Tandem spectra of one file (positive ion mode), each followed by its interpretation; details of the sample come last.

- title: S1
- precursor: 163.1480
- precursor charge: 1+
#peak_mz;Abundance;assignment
163.1481;77;C12H19+ precursor
136.1199;1;
136.0757;3;
135.1167;20;C10H15+
122.1043;2;
121.1011;46;C9H13+
120.0887;2;
119.0853;2;
109.1012;1;
109.0646;1;
108.0887;5;
107.0855;100;C8H11+
105.0698;4;
95.0855;16;C7H11+
95.0490;1;
94.0730;2;
93.0699;41;C7H9+
91.0541;4;C7H7+
83.0856;7;C6H11+
81.0700;16;C6H9+
79.0544;9;C6H7+
69.0702;13;C5H9+
67.0546;2;
57.0704;4;C4H9+
55.0547;5;C4H7+
END
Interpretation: The ion is C12H19+. RT = 2.9 min

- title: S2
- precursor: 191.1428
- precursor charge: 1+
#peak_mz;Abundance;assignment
191.1429;100;C13H19O+ precursor
174.1358;4;
173.1325;44;C13H17+
164.1517;3;
163.1481;40;C12H19+
163.1115;5;C11H15O+
158.1086;3;
149.1324;6;C11H17+
149.0964;7;C10H13O+
147.1169;11;C11H15+
145.1011;14;C11H13+
135.1167;19;C10H15+
135.0802;7;C9H11O+
133.1011;10;C10H13+
131.0855;20;C10H11+
123.0801;5;C8H11O+
121.1011;26;C9H13+
121.0645;4;C8H9O+
119.0854;13;C9H11+
117.0698;3;C9H9+
109.1010;3;C8H13+
109.0648;3;C7H9O+
107.0855;59;C8H11+
105.0699;8;C8H9+
97.0646;3;C6H9O+
95.0855;15;C7H11+
93.0699;25;C7H9+
91.0543;5;C7H7+
85.0649;3;C5H9O+
83.0856;4;C6H11+
83.0492;4;C5H7O+
81.0701;14;C6H9+
79.0542;6;C6H7+
69.0702;7;C5H9+
69.0338;3;C4H5O+
55.0547;4;C4H7+
END
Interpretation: The ion is C13H19O+. RT = 2.9 min

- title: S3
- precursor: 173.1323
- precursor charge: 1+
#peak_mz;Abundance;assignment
173.1324;100;C13H17+ precursor
164.1002;1;
158.1089;13;C12H14+•
150.0141;9;
148.9766;3;
145.1013;18;C11H13+
144.0935;2;
143.0855;3;C11H11+
131.0854;29;C10H11+
122.0190;7;
119.0853;4;C9H11+
117.0698;4;C9H9+
109.1015;1;C8H13+
105.0699;2;C8H9+
96.9565;1;
91.0544;1;C7H7+
81.0701;2;C6H9+
67.0543;1;C5H7+
60.0449;1;
59.9832;1;
56.9651;2;
END
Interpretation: The ion is C13H17+. RT = 2.9 min.
Structure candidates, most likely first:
4,6,7-trimethyl-1,2,3,4-tetrahydronaphthalen-1-ol, Cc1cc2c(cc1C)C(O)CCC2C as [M+H-H2O]+ 0.10
2,2,4,7-tetramethyl-1,3-dihydroinden-1-ol, Cc1ccc(C)c2c1CC(C)(C)C2O as [M+H-H2O]+ 0.04
1,1,6-Trimethyl-1,2-dihydronaphthalene, Cc1ccc2c(c1)C=CCC2(C)C as [M+H]+ 0.03
something else 0.83

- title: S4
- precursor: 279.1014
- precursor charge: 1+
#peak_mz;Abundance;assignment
279.0991;40;C18H15O3+ precursor
261.0916;11;C18H13O2+
252.1093;8;
251.1060;100;C17H15O2+
249.0909;18;C17H13O2+
233.0952;10;C17H13O+
149.0233;7;C8H5O3+
147.0441;36;C9H7O2+
132.0564;7;
119.0491;17;C8H7O+
107.0489;7;C7H7O+
91.8693;8;
84.0809;6;
56.9804;5;
50.9478;5;
END
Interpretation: The ion is C18H15O3+. RT = 2.9 min

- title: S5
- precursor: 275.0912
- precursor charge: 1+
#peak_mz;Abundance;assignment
257.0793;7;
230.0890;8;
229.0859;100;C14H13O3+
215.0701;7;C13H11O3+
211.0758;10;C14H11O2+
193.0643;3;
187.0749;2;
183.0802;6;C13H11O+
145.0648;4;
135.0439;33;C8H7O2+
131.1753;1;
125.0959;4;
119.0489;22;C8H7O+
119.0239;1;
112.0757;2;
111.0439;4;
107.0853;3;
107.0490;19;C7H7O+
104.0705;3;
91.0540;6;C7H7+
87.0635;3;
87.0444;2;
86.0601;50;
84.0807;2;
62.9136;1;
57.9179;1;
END
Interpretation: Ion C15H15O5+, likely [M+H]+ of C15H14O5; structure open. Class: Stilbenes. RT = 3.0 min

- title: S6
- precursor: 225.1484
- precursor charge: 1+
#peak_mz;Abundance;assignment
225.1485;29;C13H21O3+ precursor
207.1375;28;C13H19O2+
202.0380;6;
189.1271;13;C13H17O+
179.1428;92;C12H19O+
161.1326;27;C12H17+
151.1479;23;C11H19+
137.1325;7;C10H17+
137.0962;7;C9H13O+
135.1167;100;C10H15+
133.1003;9;C10H13+
127.0386;11;C6H7O3+
123.0804;24;C8H11O+
121.1011;14;C9H13+
119.0853;14;C9H11+
109.1012;21;C8H13+
107.0853;22;C8H11+
105.0697;8;C8H9+
97.1018;7;C7H13+
97.0644;10;C6H9O+
95.0854;30;C7H11+
93.0697;8;C7H9+
83.0860;6;C6H11+
83.0488;6;C5H7O+
81.0697;11;C6H9+
79.8815;5;
78.9292;6;
69.0704;6;C5H9+
67.0547;7;C5H7+
53.0390;5;C4H5+
END
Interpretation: Ion C13H21O3+, likely [M+H]+ of C13H20O3; structure open. RT = 3.0 min

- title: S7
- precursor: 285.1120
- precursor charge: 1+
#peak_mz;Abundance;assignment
268.1044;13;
267.1012;100;C17H15O3+
249.0913;38;C17H13O2+
239.1066;12;C16H15O2+
231.0809;6;C17H11O+
226.0934;7;
225.0907;84;C15H13O2+
221.0958;21;C16H13O+
207.0804;13;C15H11O+
193.8034;5;
179.0859;12;C14H11+
145.0647;12;C10H9O+
123.0423;11;
121.0278;6;C7H5O2+
119.0495;6;C8H7O+
107.0489;46;C7H7O+
67.0541;5;C5H7+
END
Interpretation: Ion C17H17O4+, likely [M+H]+ of C17H16O4; structure open. RT = 3.0 min

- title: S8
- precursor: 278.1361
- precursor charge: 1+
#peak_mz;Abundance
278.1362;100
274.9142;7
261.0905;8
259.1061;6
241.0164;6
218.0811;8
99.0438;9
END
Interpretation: No annotation. RT = 3.1 min

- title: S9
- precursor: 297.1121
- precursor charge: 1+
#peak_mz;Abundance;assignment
297.1112;13;C18H17O4+ precursor
279.1005;12;C18H15O3+
262.0938;3;
261.0903;35;C18H13O2+
251.1064;7;C17H15O2+
233.0966;2;
232.9516;2;
215.0110;2;
211.0740;3;
210.1673;2;
203.0701;52;C12H11O3+
201.0541;3;
175.0753;4;C11H11O2+
169.0758;7;
160.0839;7;
159.0804;100;C11H11O+
157.0650;5;C11H9O+
147.0796;4;C10H11O+
146.0668;2;
145.0646;40;C10H9O+
144.0569;13;C10H8O+•
141.0698;8;C11H9+
133.0646;15;C9H9O+
132.0889;3;
131.0853;38;C10H11+
131.0493;4;
107.0492;16;C7H7O+
105.0702;3;
91.0538;3;
END
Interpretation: The ion is C18H17O4+. RT = 3.1 min

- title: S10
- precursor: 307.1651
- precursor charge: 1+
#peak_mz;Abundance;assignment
290.1378;4;
289.1798;7;
289.1507;4;
272.1283;5;C16H18NO3+
259.1410;3;
244.1297;3;
182.0811;22;C9H12NO3+
175.0737;3;
170.0806;4;C8H12NO3+
165.0737;4;
164.0705;100;C9H10NO2+
161.0966;3;
159.0799;4;
152.0703;18;C8H10NO2+
150.0543;5;C8H8NO2+
149.0958;4;
145.1018;3;
138.0912;34;C8H12NO+
136.0752;13;C8H10NO+
135.0805;3;
133.0638;3;
129.9233;3;
126.0913;6;C7H12NO+
124.0757;4;C7H10NO+
123.0797;4;
122.0594;3;
121.0647;5;C8H9O+
119.0854;3;
109.0649;3;
107.0857;3;
95.0856;4;C7H11+
95.0494;4;C6H7O+
93.0701;4;C7H9+
91.0542;3;
81.0701;5;C6H9+
79.0543;5;C6H7+
END
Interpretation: Best ion formula, uncertain: C16H23N2O4+. RT = 3.1 min

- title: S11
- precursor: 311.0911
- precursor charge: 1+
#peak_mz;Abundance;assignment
311.0913;12;C18H15O5+ precursor
293.1736;17;
293.0808;27;C18H13O4+
292.1515;6;
283.0978;5;
267.1561;25;
267.0986;3;
266.0898;6;
265.0859;78;C17H13O3+
249.0894;6;
248.0782;6;
247.0753;100;C17H11O2+
237.0907;12;C16H13O2+
226.1859;3;
221.0959;4;C16H13O+
219.0815;4;
145.0643;3;
140.0613;3;
126.0917;4;
125.0964;3;
123.0426;4;
121.0282;3;
107.0491;17;C7H7O+
83.0858;3;
81.0701;4;C6H9+
64.9910;2;
50.9232;2;
END
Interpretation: Ion C18H15O5+, likely [M+H]+ of C18H14O5; structure open. RT = 3.1 min

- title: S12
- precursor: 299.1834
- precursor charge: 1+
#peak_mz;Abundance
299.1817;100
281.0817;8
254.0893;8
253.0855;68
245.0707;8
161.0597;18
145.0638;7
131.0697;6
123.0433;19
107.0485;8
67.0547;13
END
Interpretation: No confident match or formula. RT = 3.2 min

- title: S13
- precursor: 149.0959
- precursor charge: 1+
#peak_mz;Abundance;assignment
149.0960;100;C10H13O+ precursor
132.0034;10;
131.0863;25;C10H11+
131.0490;18;
130.9664;10;
125.9607;9;
122.0962;7;
122.0191;29;
121.1008;35;C9H13+
121.0646;11;C8H9O+
121.0283;9;
107.9501;7;
107.0855;36;C8H11+
107.0492;10;C7H7O+
106.0725;9;
106.0652;18;
105.0701;12;C8H9+
103.0541;6;C8H7+
99.0030;6;
96.1131;6;
93.0699;44;C7H9+
91.0541;12;C7H7+
89.9398;5;
81.0699;13;C6H9+
80.0495;6;
79.0545;16;C6H7+
75.0304;4;
73.0509;5;
69.0703;7;C5H9+
67.0546;7;C5H7+
66.9338;4;
65.0391;6;C5H5+
END
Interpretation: The ion is C10H13O+. RT = 3.2 min

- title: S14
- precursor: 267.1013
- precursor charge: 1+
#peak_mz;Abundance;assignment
263.0819;4;
249.1475;8;
249.0907;28;C17H13O2+
248.0795;8;
245.0688;16;
239.1073;8;C16H15O2+
231.0802;9;C17H11O+
227.0594;4;
225.0905;10;C15H13O2+
221.0961;35;C16H13O+
219.0804;4;C16H11O+
207.0811;5;C15H11O+
206.0718;4;
193.1002;4;C15H13+
193.0833;4;
177.1272;6;
173.0594;10;C11H9O2+
147.0439;21;C9H7O2+
145.0643;30;C10H9O+
126.0723;3;
123.0440;8;C7H7O2+
121.0282;10;C7H5O2+
119.0493;5;C8H7O+
107.0491;100;C7H7O+
95.0490;5;C6H7O+
81.0703;3;
67.0548;3;
53.9679;3;
51.0729;3;
END
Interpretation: The ion is C17H15O3+. RT = 3.2 min

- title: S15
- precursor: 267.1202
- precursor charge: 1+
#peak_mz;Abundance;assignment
267.1201;100;C12H20NaO5+ precursor
263.0792;5;
249.1454;2;
249.0909;11;
248.0782;3;
245.0697;11;
239.1063;3;
239.0715;2;
231.0811;3;
227.0589;6;
225.0916;2;
221.0964;13;
209.0781;2;C9H14NaO4+
177.1279;2;
173.0603;2;
166.1233;3;
149.0972;1;
147.0803;2;C10H11O+
147.0440;5;C9H7O2+
145.0650;10;C10H9O+
123.0439;4;C7H7O2+
121.0285;4;C7H5O2+
119.0492;2;C8H7O+
117.0697;2;C9H9+
107.0491;33;C7H7O+
101.0599;2;C5H9O2+
95.0492;4;C6H7O+
71.0494;1;
63.9680;1;
55.0547;2;C4H7+
END
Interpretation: The ion is C12H20NaO5+. Another ion of the same compound would help confirm this. RT = 3.2 min

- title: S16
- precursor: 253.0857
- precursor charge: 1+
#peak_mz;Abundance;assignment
253.0853;100;C16H13O3+ precursor
247.1031;4;
235.0742;19;C16H11O2+
235.0539;3;
229.0917;7;
226.0945;8;
225.0908;97;C15H13O2+
211.0933;6;
211.0744;17;C14H11O2+
210.0679;16;C14H10O2+•
207.0801;48;C15H11O+
197.0961;11;C14H13O+
197.0593;10;C13H9O2+
183.0800;9;C13H11O+
182.0721;4;
179.0854;33;C14H11+
159.0440;10;C10H7O2+
131.0491;19;C9H7O+
112.1297;3;
107.0490;11;C7H7O+
70.8935;3;
67.0182;7;C4H3O+
55.0547;3;
55.0182;3;
END
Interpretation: The ion is C16H13O3+. RT = 3.2 min

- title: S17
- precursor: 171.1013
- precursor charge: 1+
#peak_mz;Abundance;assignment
156.0935;2;
148.9770;7;
143.0856;3;
142.1462;3;
135.0803;3;
130.9663;4;
129.0695;2;
125.0961;32;C8H13O+
118.0726;2;
111.0802;3;
109.1012;2;
109.0644;2;
107.0855;23;C8H11+
101.0963;3;
100.1123;2;
98.1045;3;
97.1011;98;C7H13+
93.0697;6;C7H9+
91.0540;3;
89.0709;4;
85.0649;2;
84.0888;2;
83.0856;61;C6H11+
83.0493;5;C5H7O+
81.0701;18;C6H9+
79.0544;22;C6H7+
72.0447;3;
69.0702;18;C5H9+
69.0339;10;C4H5O+
67.0546;17;C5H7+
59.0496;3;
57.0339;2;
56.9652;5;
55.0547;100;C4H7+
55.0183;7;C3H3O+
53.0391;2;
END
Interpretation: The ion is C9H15O3+. Class: Lactones. RT = 3.2 min

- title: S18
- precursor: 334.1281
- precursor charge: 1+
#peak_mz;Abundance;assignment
300.0945;8;
299.0912;68;C17H15O5+
281.0802;4;C17H13O4+
272.0995;10;
271.0963;100;C16H15O4+
257.0806;21;C15H13O4+
254.0894;5;
253.0859;53;C16H13O3+
226.0952;5;
225.0909;62;C15H13O2+
213.0982;2;
211.0742;2;
207.0778;2;
197.0963;4;
END
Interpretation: Ion C17H20NO6+, likely [M+NH4]+ of C17H16O6; structure open. RT = 3.2 min.
Structure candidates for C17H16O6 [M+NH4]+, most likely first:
O=C(O)Cc1cc(Cc2ccc(O)c(CC(=O)O)c2)ccc1O 0.20
O=C(O)CCc1ccc(O)c(-c2cc(CC(=O)O)ccc2O)c1 (in silico) 0.04
something else 0.76

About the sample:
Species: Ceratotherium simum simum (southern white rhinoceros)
Mass spectrometer: Q Exactive
Study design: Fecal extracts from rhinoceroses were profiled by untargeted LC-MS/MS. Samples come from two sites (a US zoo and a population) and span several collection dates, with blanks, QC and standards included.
This injection: material: feces; sex: female; latitude and longitude as deposited: 32.88 N, 117.23 W; health: healthy; setting: zoo; extract: methanol-water (1:1); method: C18 reverse phase, positive ESI, Q Exactive
Project: SD Zoo - Rhino fecal samples 2019
Keywords: Rhino, fecal
MassIVE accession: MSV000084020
